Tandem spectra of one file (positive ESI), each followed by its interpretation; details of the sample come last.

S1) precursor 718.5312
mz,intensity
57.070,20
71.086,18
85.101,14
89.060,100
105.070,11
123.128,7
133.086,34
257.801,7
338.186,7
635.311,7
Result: Likely formula C35H72O13 ([M+NH4]+, ion C35H76NO13+). Class: Organooxygen compounds. Estimated probability 0.94. Retention 336 s.
Peak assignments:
133.086 C6H13O3+
105.070 C8H9+
89.060 C4H9O2+
85.101 C6H13+
71.086 C5H11+
57.070 C4H9+
Chance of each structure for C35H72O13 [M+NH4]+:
CCCCCCCCCCCOCCOCCOCCOCCOCCOCCOCCOCCOCCOCCOCCOCCO 0.48
none of these 0.52

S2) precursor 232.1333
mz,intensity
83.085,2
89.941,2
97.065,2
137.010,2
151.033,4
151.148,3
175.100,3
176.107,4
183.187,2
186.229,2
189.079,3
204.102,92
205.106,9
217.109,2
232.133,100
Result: The ion is C14H18NO2+. Estimated probability 0.99. Retention 238 s.
Peak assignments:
232.133 C14H18NO2+ precursor
204.102 C12H14NO2+ (C2H4 lost)

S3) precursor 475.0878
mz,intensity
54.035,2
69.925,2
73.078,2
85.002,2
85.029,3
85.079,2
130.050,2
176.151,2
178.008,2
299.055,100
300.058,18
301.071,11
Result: The ion is C22H19O12+. Estimated probability 0.99. Retention 188 s.
Peak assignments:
301.071 C16H13O6+
299.055 C16H11O6+

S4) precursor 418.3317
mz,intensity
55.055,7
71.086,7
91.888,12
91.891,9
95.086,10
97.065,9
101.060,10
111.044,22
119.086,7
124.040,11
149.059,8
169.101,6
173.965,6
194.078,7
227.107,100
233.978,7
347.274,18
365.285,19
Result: The ion is C26H44NO3+. Estimated probability 0.92. Retention 233 s.
Peak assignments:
365.285 C26H37O+ (2 H2O + NH3 lost)
347.274 C26H35+ (H9NO3 lost)
227.107 C15H15O2+
169.101 C13H13+
149.059 C9H9O2+
124.040 C6H6NO2+
119.086 C9H11+
111.044 C6H7O2+
101.060 C5H9O2+
97.065 C6H9O+
95.086 C7H11+
71.086 C5H11+
55.055 C4H7+
Chance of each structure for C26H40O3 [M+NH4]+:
Inecalcitol, CC(CC#CC(C)(C)O)C1CCC2C(=CC=C3CC(O)CC(O)C3)CCCC21C 0.30
none of these 0.70

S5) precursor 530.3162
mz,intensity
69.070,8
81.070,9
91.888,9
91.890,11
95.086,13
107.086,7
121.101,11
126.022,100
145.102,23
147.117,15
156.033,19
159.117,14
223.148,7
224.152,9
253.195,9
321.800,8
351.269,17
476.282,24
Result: Likely formula C27H47NO7S ([M+H]+, ion C27H48NO7S+). Estimated probability 0.94. Retention 232 s.
Peak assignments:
476.282 C27H42NO4S+ (3 H2O lost)
351.269 C25H35O+
253.195 C19H25+
223.148 C17H19+
159.117 C12H15+
156.033 C3H10NO4S+
147.117 C11H15+
145.102 C11H13+
126.022 C2H8NO3S+
121.101 C9H13+
107.086 C8H11+
95.086 C7H11+
81.070 C6H9+
69.070 C5H9+
Chance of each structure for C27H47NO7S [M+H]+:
CC(CCCC(=O)NCCS(=O)(=O)O)C1CCC2C3C(O)C(O)C4CC(O)CCC4(C)C3CCC12C (in silico) 0.07
CC(CCCC(=O)NCCS(=O)(=O)O)C1CCC2C3C(O)CC4CC(O)CCC4(C)C3CC(O)C12C (in silico) 0.06
none of these 0.87

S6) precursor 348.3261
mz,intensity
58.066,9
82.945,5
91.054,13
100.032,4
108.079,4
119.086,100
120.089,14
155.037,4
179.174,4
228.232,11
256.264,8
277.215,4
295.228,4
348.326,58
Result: The ion is C23H42NO+. Class: Benzene and substituted derivatives. Estimated probability 0.99. Retention 252 s.
Peak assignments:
348.326 C23H42NO+ precursor
256.264 C16H34NO+ (C7H8 lost)
228.232 C14H30NO+
119.086 C9H11+
91.054 C7H7+
58.066 C3H8N+

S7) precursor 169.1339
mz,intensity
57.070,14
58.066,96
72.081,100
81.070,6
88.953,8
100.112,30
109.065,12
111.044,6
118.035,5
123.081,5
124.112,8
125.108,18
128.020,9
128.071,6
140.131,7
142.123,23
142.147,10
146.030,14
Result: Likely formula C9H16N2O ([M+H]+, ion C9H17N2O+). Estimated probability 0.91. Retention 161 s.
Peak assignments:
142.123 C8H16NO+ (HCN lost)
125.108 C7H13N2+ (C2H4O lost)
124.112 C8H14N+ (CH3NO lost)
123.081 C8H11O+ (CH6N2 lost)
109.065 C7H9O+ (C2H8N2 lost)
100.112 C6H14N+ (C3H3NO lost)
81.070 C6H9+ (C3H8N2O lost)
72.081 C4H10N+ (C5H7NO lost)
58.066 C3H8N+
57.070 C4H9+

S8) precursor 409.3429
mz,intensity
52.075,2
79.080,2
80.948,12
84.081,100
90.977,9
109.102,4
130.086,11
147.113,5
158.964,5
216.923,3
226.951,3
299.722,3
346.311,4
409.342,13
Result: Likely formula C24H44N2O3 ([M+H]+, ion C24H45N2O3+). Estimated probability 0.96. Retention 295 s.
Peak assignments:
409.342 C24H45N2O3+ precursor
147.113 C6H15N2O2+
130.086 C6H12NO2+
84.081 C5H10N+

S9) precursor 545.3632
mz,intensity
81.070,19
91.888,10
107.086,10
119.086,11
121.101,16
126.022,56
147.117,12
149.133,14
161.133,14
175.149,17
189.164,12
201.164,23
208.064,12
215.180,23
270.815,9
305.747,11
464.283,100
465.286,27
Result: Best ion formula, uncertain: C28H53N2O6S+. Estimated probability 0.52. Retention 240 s.
Peak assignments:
464.283 C26H42NO4S+ (C2H11NO2 lost)
215.180 C16H23+
208.064 C7H14NO4S+
201.164 C15H21+
189.164 C14H21+
175.149 C13H19+
161.133 C12H17+
149.133 C11H17+
147.117 C11H15+
126.022 C2H8NO3S+
121.101 C9H13+
119.086 C9H11+
107.086 C8H11+
81.070 C6H9+
Chance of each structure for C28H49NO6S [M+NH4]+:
CCOC1CCC2(C)C(C1)CC(O)C1C2CCC2(C)C(C(C)CCC(=O)NCCS(=O)(=O)O)CCC12 0.10
COC1CCC2(C)C(C1)CC(OC)C1C2CCC2(C)C(C(C)CCC(=O)NCCS(=O)(=O)O)CCC12 0.09
CCOC1CC2CC(O)CCC2(C)C2CCC3(C)C(C(C)CCC(=O)NCCS(=O)(=O)O)CCC3C12 0.04
none of these 0.77

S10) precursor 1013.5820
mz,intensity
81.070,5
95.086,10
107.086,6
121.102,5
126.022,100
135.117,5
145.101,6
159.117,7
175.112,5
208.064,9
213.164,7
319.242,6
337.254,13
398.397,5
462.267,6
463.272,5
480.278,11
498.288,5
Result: The ion is C52H89N2O13S2+. Another ion of the same compound would help confirm this. Estimated probability 0.94. Retention 205 s.
Peak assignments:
213.164 C16H21+
208.064 C7H14NO4S+
175.112 C12H15O+
159.117 C12H15+
145.101 C11H13+
135.117 C10H15+
126.022 C2H8NO3S+
121.102 C9H13+
107.086 C8H11+
95.086 C7H11+
81.070 C6H9+

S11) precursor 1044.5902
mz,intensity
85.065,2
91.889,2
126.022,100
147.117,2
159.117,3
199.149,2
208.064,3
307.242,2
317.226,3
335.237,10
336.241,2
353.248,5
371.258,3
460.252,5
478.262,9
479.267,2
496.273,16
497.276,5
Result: Likely formula C26H43NO7S ([2M+NH4]+, ion C52H90N3O14S2+). Another ion of the same compound would help confirm this. Estimated probability 0.91. Retention 209 s.
Peak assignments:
126.022 C2H8NO3S+

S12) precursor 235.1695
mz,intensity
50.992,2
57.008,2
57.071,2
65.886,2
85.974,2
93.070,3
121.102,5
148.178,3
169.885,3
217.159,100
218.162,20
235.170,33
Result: Likely formula C15H22O2 ([M+H]+, ion C15H23O2+). Estimated probability 0.97. Retention 258 s.
Peak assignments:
235.170 C15H23O2+ precursor
217.159 C15H21O+ (H2O lost)
121.102 C9H13+
Chance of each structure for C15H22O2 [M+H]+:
3,5-Di-tert-butylbenzoic acid, CC(C)(C)c1cc(C(=O)O)cc(C(C)(C)C)c1 0.08
3,5-Di-tert-butylsalicylaldehyde, CC(C)(C)c1cc(C=O)c(O)c(C(C)(C)C)c1 0.03
none of these 0.89

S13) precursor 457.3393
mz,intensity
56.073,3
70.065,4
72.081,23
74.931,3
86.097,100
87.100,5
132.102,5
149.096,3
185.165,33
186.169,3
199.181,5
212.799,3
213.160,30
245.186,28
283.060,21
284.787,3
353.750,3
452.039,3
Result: Likely formula C23H44N4O5 ([M+H]+, ion C23H45N4O5+). Estimated probability 0.97. Retention 193 s.
Peak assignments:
245.186 C12H25N2O3+
213.160 C11H21N2O2+
199.181 C11H23N2O+
185.165 C10H21N2O+
132.102 C6H14NO2+
86.097 C5H12N+
72.081 C4H10N+

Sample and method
Organism or sample type: Mus musculus
Instrument: Q Exactive
Study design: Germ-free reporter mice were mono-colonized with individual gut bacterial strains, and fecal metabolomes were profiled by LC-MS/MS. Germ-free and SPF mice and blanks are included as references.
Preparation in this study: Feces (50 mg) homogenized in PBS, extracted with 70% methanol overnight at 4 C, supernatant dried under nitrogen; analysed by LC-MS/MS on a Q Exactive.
Sample: treatment: mono-colonized with Lactobacillus gasseri; material: feces
Data set: Mono-Colonized GF Reporter Mice
